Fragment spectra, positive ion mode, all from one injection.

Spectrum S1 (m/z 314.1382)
267.084(539)
268.097(10000) C16H14NO3+ (loss of C2H6O)
269.100(1873)
285.095(434)
286.107(4089) C16H16NO4+ (loss of C2H4)
287.110(864)
What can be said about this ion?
[M+H]+ of C18H19NO4: Coumarin 314, CCOC(=O)c1cc2cc3c4c(c2oc1=O)CCCN4CCC3. (p = 0.94). Observed at 290 s.
Structure candidates for C18H19NO4 [M+H]+, most likely first: Coumarin 314, CCOC(=O)c1cc2cc3c4c(c2oc1=O)CCCN4CCC3: 0.94; something else: 0.06

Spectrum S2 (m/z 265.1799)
57.070(6484) C4H9+
58.074(373)
87.044(4189) C4H7O2+ (loss of C12H18O)
90.936(320)
128.953(2529)
135.003(439)
149.023(366)
151.150(313)
177.091(387) C11H13O2+ (loss of C5H12O)
191.106(505) C12H15O2+ (loss of C4H10O)
209.118(742) C12H17O3+ (loss of C4H8)
219.175(537) C15H23O+ (loss of CH2O2)
224.093(626)
265.180(10000) precursor
Best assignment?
C16H25O3+; most likely C16H24O3 as [M+H]+. No structure assigned. (p = 0.95). Observed at 293 s.

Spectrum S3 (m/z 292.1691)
72.045(3054) C3H6NO+
90.977(849)
91.054(6523) C7H7+
105.070(7046) C8H9+ (loss of C12H13NO)
117.070(3608) C9H9+ (loss of C11H13NO)
145.035(403)
155.086(2600) C12H11+ (loss of C8H11NO)
191.086(2155) C15H11+ (loss of C5H11NO)
205.101(1947) C16H13+ (loss of C4H9NO)
218.110(790)
233.133(10000) C18H17+ (loss of C2H5NO)
234.135(2383)
251.164(409)
292.170(3892) precursor
What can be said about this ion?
C20H22NO+; most likely C20H21NO as [M+H]+. No structure assigned. Likely class: Dibenzocycloheptenes. (p = 0.98). Observed at 297 s.
Structure candidates for C20H21NO [M+H]+, most likely first: CN(C=O)CCC=C1c2ccccc2CCc2ccccc21: 0.30; CC(=O)NCCC=C1c2ccccc2CCc2ccccc21 (in silico): 0.07; something else: 0.63

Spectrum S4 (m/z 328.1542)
69.070(202)
71.086(202)
95.016(657)
95.086(281)
98.984(5093)
174.993(900)
264.873(247)
268.097(10000) C16H14NO3+ (loss of C3H8O)
269.100(1849)
282.113(622) C17H16NO3+ (loss of C2H6O)
286.106(3738) C16H16NO4+ (loss of C3H6)
287.111(853)
328.155(222) precursor
Which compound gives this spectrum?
C19H22NO4+; most likely C19H21NO4 as [M+H]+. No structure assigned. (p = 0.96). Observed at 300 s.
Structure candidates for C19H21NO4 [M+H]+, most likely first: CC(C)OC(=O)c1cc2cc3c4c(c2oc1=O)CCCN4CCC3: 0.46; CCCOC(=O)c1cc2cc3c4c(c2oc1=O)CCCN4CCC3 (in silico): 0.03; something else: 0.51

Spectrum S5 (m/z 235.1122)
57.070(930)
91.054(616) C7H7+ (loss of C10H8O)
105.034(609) C7H5O+ (loss of C10H10)
177.055(587)
179.107(1215)
202.077(932)
217.102(10000) C17H13+ (loss of H2O)
217.196(504)
218.105(1914)
235.112(4678) precursor
Annotation?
C17H15O+; most likely C17H14O as [M+H]+. No structure assigned. (p = 0.91). Observed at 306 s.
Structure candidates for C17H14O [M+H]+, most likely first: CC(=O)C1c2ccccc2C=Cc2ccccc21: 0.43; CC12CC(=O)C(c3ccccc31)c1ccccc12: 0.08; CC(=O)C12CC(c3ccccc31)c1ccccc12: 0.05; CC(=O)c1ccccc1C1C=Cc2ccccc21 (in silico): 0.03; something else: 0.41

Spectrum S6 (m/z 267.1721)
57.070(326)
87.044(1074)
90.977(403)
95.086(358)
98.984(10000) H4O4P+ (loss of C12H24)
155.047(889) C4H12O4P+ (loss of C8H16)
211.133(454)
Annotation?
[M+H]+ of C12H27O4P: Tributyl phosphate, CCCCOP(=O)(OCCCC)OCCCC. (p = 0.92). Observed at 311 s.
Structure candidates for C12H27O4P [M+H]+, most likely first: Tributyl phosphate, CCCCOP(=O)(OCCCC)OCCCC: 0.92; something else: 0.08

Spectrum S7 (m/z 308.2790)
57.070(2397) C4H9+
69.070(360)
71.086(2493) C5H11+
83.086(288)
85.101(2415) C6H13+
89.060(10000)
90.977(1637)
95.086(1022) C7H11+
128.953(395)
133.086(2930)
151.097(7285) C6H15O4+ (loss of C10H23N)
152.100(252)
229.217(294)
291.253(2091) C16H35O4+ (loss of NH3)
Which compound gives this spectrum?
C16H38NO4+; most likely C16H34O4 as [M+NH4]+. No structure assigned. (p = 0.98). Observed at 313 s.
Structure candidates for C16H34O4 [M+NH4]+, most likely first: 2-[2-(2-decoxyethoxy)ethoxy]ethanol, CCCCCCCCCCOCCOCCOCCO: 0.49; 2-[2-[2-(8-methylnonoxy)ethoxy]ethoxy]ethanol, CC(C)CCCCCCCOCCOCCOCCO: 0.14; 2-[2-[2-(3-methylnonoxy)ethoxy]ethoxy]ethanol, CCCCCCC(C)CCOCCOCCOCCO: 0.06; 2-[2-[2-(7-methylnonoxy)ethoxy]ethoxy]ethanol, CCC(C)CCCCCCOCCOCCOCCO: 0.04; something else: 0.27

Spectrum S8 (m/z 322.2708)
57.070(1331) C4H9+
69.070(346) C5H9+
71.086(448) C5H11+
83.086(442) C6H11+
89.060(324)
95.086(505) C7H11+
109.101(372) C8H13+
121.101(354) C9H13+
123.116(315) C9H15+ (loss of C9H22NNaO2)
128.953(321)
131.014(377)
151.096(300)
255.310(274)
322.272(10000) precursor
What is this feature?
Composition C18H37NNaO2+; not identified further. This ion alone may not settle the call. (p = 0.90). Observed at 313 s.

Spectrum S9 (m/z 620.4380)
57.070(4358) C4H9+
73.029(720) C3H5O2+
87.044(2307) C4H7O2+
89.060(10000) C4H9O2+
121.065(1892) C8H9O+
133.086(5923) C6H13O3+
147.080(707) C10H11O+
165.091(1069) C10H13O2+
177.113(2075) C8H17O4+
217.122(759)
233.190(2295) C16H25O+
277.216(2690) C18H29O2+
278.219(630)
603.413(614) C32H59O10+ (loss of NH3)
Identity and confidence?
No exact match. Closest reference: Nonoxynol-9, CCCCCCCCCc1ccc(OCCOCCOCCOCCOCCOCCOCCOCCOCCO)cc1 ([M+NH4]+ 634.4525), shifted by -14.0157 (-CH2). Formula C32H58O10, [M+NH4]+. Suggests one CH2 fewer (demethylated form or lower homolog). The scaffold is a hypothesis. Observed at 315 s.

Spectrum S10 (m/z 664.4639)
57.070(4778) C4H9+
73.029(660) C3H5O2+
87.044(2257) C4H7O2+
88.011(418)
89.060(10000) C4H9O2+
121.065(1927) C8H9O+
124.080(421)
133.086(6582) C6H13O3+
165.091(555) C10H13O2+
177.113(788) C8H17O4+
233.190(852) C16H25O+
277.216(2396) C18H29O2+
447.345(447)
638.578(480)
What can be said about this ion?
C34H66NO11+; most likely C34H62O11 as [M+NH4]+. No structure assigned. (p = 0.96). Observed at 315 s.
Structure candidates for C34H62O11 [M+NH4]+, most likely first: Oxtoxynol-10, CC(C)(C)CC(C)(C)c1ccc(OCCOCCOCCOCCOCCOCCOCCOCCOCCOCCO)cc1: 0.48; CCCCCCCCc1ccc(OCCOCCOCCOCCOCCOCCOCCOCCOCCOCCO)cc1: 0.10; something else: 0.42

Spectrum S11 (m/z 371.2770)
57.070(1251) C4H9+
71.086(1836) C5H11+
73.029(234) C3H5O2+
89.060(512)
90.977(1636)
101.060(2124) C5H9O2+
111.044(3149) C6H7O2+
121.065(611) C8H9O+
124.087(281)
129.055(4478) C6H9O3+
147.065(4165) C6H11O4+
148.069(210)
227.128(558)
371.278(10000) precursor
What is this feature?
C19H40NaO5+; most likely C19H40O5 as [M+Na]+. No structure assigned. Likely class: Organooxygen compounds. This ion alone may not settle the call. (p = 0.90). Observed at 323 s.

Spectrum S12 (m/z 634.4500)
71.086(2206) C5H11+
73.029(2888)
80.055(465)
85.101(1846) C6H13+
87.044(2861) C4H7O2+
89.060(10000) C4H9O2+
121.065(812) C8H9O+
133.086(4626) C6H13O3+
158.964(721)
177.112(814) C8H17O4+
226.951(669)
242.286(507)
247.206(555) C17H27O+
291.233(1614) C19H31O2+
Identity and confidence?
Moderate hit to Nonoxynol-9, CCCCCCCCCc1ccc(OCCOCCOCCOCCOCCOCCOCCOCCOCCO)cc1; C33H60O10 as [M+NH4]+. The formula is firmer than the structure. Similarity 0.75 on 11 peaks. Observed at 323 s.

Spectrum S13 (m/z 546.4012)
57.070(1705) C4H9+
71.086(4412) C5H11+
73.029(1603)
85.101(2966) C6H13+
87.044(2064) C4H7O2+
89.060(10000)
121.065(3286) C8H9O+
133.086(7871)
165.091(2974) C10H13O2+
177.112(2556)
209.117(953) C12H17O3+
247.206(1758) C17H27O+
291.231(2394) C19H31O2+
403.235(1517)
Best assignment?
Level 3: related to the [M+NH4]+ ion of Nonoxynol-9, CCCCCCCCCc1ccc(OCCOCCOCCOCCOCCOCCOCCOCCOCCO)cc1, with -C4H8O2 (-88.0524 Da). That gives C29H52O8 ([M+NH4]+). The link is tentative. Observed at 324 s.

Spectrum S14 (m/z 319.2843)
57.070(3430) C4H9+
64.978(362)
71.086(2656) C5H11+
85.101(2085) C6H13+
89.060(10000)
90.063(320)
90.977(340)
107.070(542) C4H11O3+
133.086(1792)
151.097(3621) C6H15O4+ (loss of C12H24)
184.889(385)
Best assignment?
Level 2: Triethylene Glycol Monododecyl Ether | C18H38O4 | [M+H]+ | C(CC)CCCCCCCCCOCCOCCOCCO Chain isomers are possible. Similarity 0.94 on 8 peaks. Observed at 330 s.

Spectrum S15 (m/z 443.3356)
57.070(917) C4H9+
71.086(247) C5H11+
73.029(1682) C3H5O2+
89.060(291)
90.977(238)
103.039(674) C4H7O3+
123.117(268) C9H15+
155.143(528) C10H19O+
162.998(224)
185.154(952) C11H21O2+
203.128(272) C10H19O4+
256.226(291)
299.160(192)
443.336(10000) precursor
What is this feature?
C23H48NaO6+; most likely C23H48O6 as [M+Na]+. No structure assigned. This ion alone may not settle the call. (p = 0.90). Observed at 334 s.

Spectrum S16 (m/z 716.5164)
57.070(2452) C4H9+
59.050(432) C3H7O+
71.086(789) C5H11+
73.029(10000) C3H5O2+
73.065(746) C4H9O+
85.101(1157) C6H13+
87.044(609) C4H7O2+
89.060(4832) C4H9O2+
133.086(2681) C6H13O3+
177.113(667)
256.262(553)
301.832(582)
411.026(577)
513.917(531)
What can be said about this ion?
C35H74NO13+; most likely C35H70O13 as [M+NH4]+. No structure assigned. (p = 0.97). Observed at 335 s.
Structure candidates for C35H70O13 [M+NH4]+, most likely first: CCCCCCCCOCCOCCOCCOCCOCCOCCOCCOCCOCCOCCOCCC(=O)OC(C)(C)C: 0.08; CCCCCCCCCCCCOCCOCCOCCOCCOCCOCCOCCOCCOCCOCCOCCC(=O)O: 0.03; something else: 0.89

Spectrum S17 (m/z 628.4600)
57.070(1769) C4H9+
71.086(2023) C5H11+
73.029(10000) C3H5O2+
73.065(499) C4H9O+
85.101(2001) C6H13+
87.044(1066) C4H7O2+
89.060(6665) C4H9O2+
117.055(347)
117.091(331)
124.081(293)
133.086(3062) C6H13O3+
177.112(1357) C8H17O4+
221.139(298)
415.253(287)
Which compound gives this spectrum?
C31H66NO11+; most likely C31H62O11 as [M+NH4]+. No structure assigned. (p = 0.97). Observed at 336 s.

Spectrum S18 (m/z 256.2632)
57.070(479) C4H9+ (loss of C12H25NO)
69.070(159) C5H9+ (loss of C11H25NO)
71.086(212) C5H11+ (loss of C11H23NO)
74.060(267) C3H8NO+ (loss of C13H26)
83.086(115) C6H11+ (loss of C10H23NO)
85.101(107) C6H13+ (loss of C10H21NO)
88.076(1070) C4H10NO+ (loss of C12H24)
89.060(128)
95.085(96) C7H11+ (loss of C9H23NO)
102.091(689) C5H12NO+ (loss of C11H22)
116.107(187) C6H14NO+ (loss of C10H20)
130.123(122) C7H16NO+ (loss of C9H18)
133.086(120)
256.264(10000) precursor
What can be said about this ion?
C16H33NO, seen as [M+H]+. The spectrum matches Palmitamide, CCCCCCCCCCCCCCCC(N)=O (MSI level 2). Branching and double-bond position are not determined by this spectrum. Observed at 337 s.

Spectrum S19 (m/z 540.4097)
57.070(3931) C4H9+
59.050(1158) C3H7O+
71.086(3354) C5H11+
73.029(8369) C3H5O2+
85.101(1802) C6H13+
88.076(1061)
89.060(10000) C4H9O2+
133.086(5396) C6H13O3+
177.112(1721) C8H17O4+
256.264(3528) C16H34NO+
283.261(1289)
284.294(1641) C18H38NO+
311.294(3323)
327.202(1531) C14H31O8+
Annotation?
Composition C27H58NO9+; not identified further. (p = 0.99). Observed at 337 s.

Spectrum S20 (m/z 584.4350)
57.070(3860) C4H9+
71.086(1530) C5H11+
73.029(10000) C3H5O2+
73.065(638) C4H9O+
85.101(1968) C6H13+
87.044(1443) C4H7O2+
89.060(9917) C4H9O2+
133.086(5757) C6H13O3+
177.112(1686) C8H17O4+
217.122(2124) C14H17O2+
281.295(729)
282.279(1829) C18H36NO+
282.304(671)
283.282(3110)
What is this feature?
C29H62NO10+; most likely C29H58O10 as [M+NH4]+. No structure assigned. (p = 0.95). Observed at 337 s.
Structure candidates for C29H58O10 [M+NH4]+, most likely first: CCCCCCCCCCCC1OCC(COCCOCCOCCOCCOCCOCCOCCO)O1: 0.07; CCCCCCCCCCCCOCCOCCOCCOCCOCCOCCOCCOCCOC=O (in silico): 0.06; CCCCCCCCCCOCCOCCOCCOCCOCCOCCOCCOCCC(=O)OCC: 0.04; something else: 0.83

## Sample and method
MS platform: Q Exactive
Run type: standard
Material: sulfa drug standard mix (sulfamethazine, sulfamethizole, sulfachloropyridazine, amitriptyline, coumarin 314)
Title: ONR RatStudy
